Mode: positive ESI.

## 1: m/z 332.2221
(79.054,1)[C6H7+]  (83.086,1)[C6H11+]  (107.086,2)[C8H11+]  (124.076,3)[C7H10NO+]  (124.112,14)[C8H14N+]  (142.123,1)[C8H16NO+]  (168.066,2)[C8H10NO3+]  (173.096,1)  (274.108,1)  (286.215,1)
(287.140,1)  (291.134,4)  (296.201,1)[C20H26NO+ loss of 2 H2O]  (314.150,1)  (314.178,1)  (314.212,9)[C20H28NO2+ loss of H2O]  (315.136,2)  (332.222,100)[precursor]
Call: Ion formula C20H30NO3+; adduct and structure open. Estimated probability 0.99. RT 250 s.

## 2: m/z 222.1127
(105.070,1)[C8H9+]  (131.086,1)[C10H11+ loss of C2H5NO3]  (133.101,1)[C10H13+ loss of C2H3NO3]  (136.076,4)[C8H10NO+ loss of C4H6O2]  (138.091,1)[C8H12NO+ loss of C4H4O2]  (149.096,2)[C10H13O+ loss of C2H3NO2]  (152.107,1)[C9H14NO+ loss of C3H2O2]  (159.081,1)[C11H11O+ loss of CH5NO2]  (162.091,1)[C10H12NO+ loss of C2H4O2]  (176.107,3)[C11H14NO+ loss of CH2O2]
(177.091,12)[C11H13O2+ loss of CH3NO]  (177.110,3)  (180.102,2)[C10H14NO2+ loss of C2H2O]  (194.117,1)[C11H16NO2+ loss of CO]  (204.102,4)[C12H14NO2+ loss of H2O]  (204.137,1)  (205.086,11)[C12H13O3+ loss of NH3]  (222.113,100)[precursor]
Call: Ion formula C12H16NO3+; adduct and structure open. Estimated probability 0.96. RT 251 s.

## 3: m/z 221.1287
(96.081,9)[C6H10N+]  (105.070,5)[C8H9+]  (119.086,5)[C9H11+]  (133.101,8)[C10H13+ loss of C2H4N2O2]  (148.076,6)[C9H10NO+ loss of C3H7NO]  (148.112,4)[C10H14N+ loss of C2H3NO2]  (161.096,12)[C11H13O+ loss of CH4N2O]  (162.091,7)[C10H12NO+ loss of C2H5NO]  (165.055,6)  (175.112,9)
(176.107,100)[C11H14NO+ loss of CH3NO]  (177.115,6)  (179.106,5)  (203.106,4)  (203.122,7)  (204.102,21)[C12H14NO2+ loss of NH3]  (208.097,12)  (221.130,85)[precursor]
Call: Ion formula C12H17N2O2+; adduct and structure open. Estimated probability 0.97. RT 252 s.

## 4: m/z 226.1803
(93.070,2)[C7H9+]  (96.081,2)[C6H10N+]  (111.104,2)  (112.112,5)[C7H14N+]  (121.101,2)[C9H13+]  (126.091,2)[C7H12NO+]  (128.107,1)[C7H14NO+ loss of C6H10O]  (138.128,1)[C9H16N+ loss of C4H8O2]  (141.115,1)  (150.128,5)[C10H16N+ loss of C3H8O2]
(162.007,2)  (166.123,1)[C10H16NO+ loss of C3H8O]  (180.138,15)[C11H18NO+ loss of C2H6O]  (192.175,1)  (208.134,2)  (208.170,6)[C13H22NO+ loss of H2O]  (209.178,3)  (226.180,100)[precursor]
Call: C13H24NO2+; most likely C13H23NO2 as [M+H]+. No structure assigned. Estimated probability 0.95. RT 253 s.

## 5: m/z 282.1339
(119.086,11)[C9H11+]  (124.076,10)[C7H10NO+]  (147.117,47)[C11H15+]  (163.112,17)[C11H15O+]  (166.086,12)[C9H12NO2+]  (175.112,11)[C12H15O+]  (190.122,22)[C12H16NO+ loss of C2H4O4]  (191.107,18)[C12H15O2+ loss of C2H5NO3]  (192.102,49)[C11H14NO2+ loss of C3H6O3]  (208.133,11)[C12H18NO2+ loss of C2H2O3]
(218.118,79)[C13H16NO2+ loss of CH2O2 + H2O]  (220.133,11)[C13H18NO2+ loss of CH2O3]  (222.097,12)  (236.128,28)[C13H18NO3+ loss of CH2O2]  (264.124,35)[C14H18NO4+ loss of H2O]  (264.160,22)  (265.155,13)  (282.135,100)[precursor]
Call: Ion formula C14H20NO5+; adduct and structure open. Estimated probability 0.99. RT 253 s.

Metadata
Source given for the study: environmental samples
MS platform: Q Exactive
Study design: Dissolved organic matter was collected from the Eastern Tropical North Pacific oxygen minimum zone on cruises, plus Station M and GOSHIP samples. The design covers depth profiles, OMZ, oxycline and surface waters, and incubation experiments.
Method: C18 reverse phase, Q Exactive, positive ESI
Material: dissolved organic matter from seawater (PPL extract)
Extract: solid phase extraction (PPL), methanol
Title: Lab ETNP 2017 and 2018
Tags: DOM, marine metabolomes
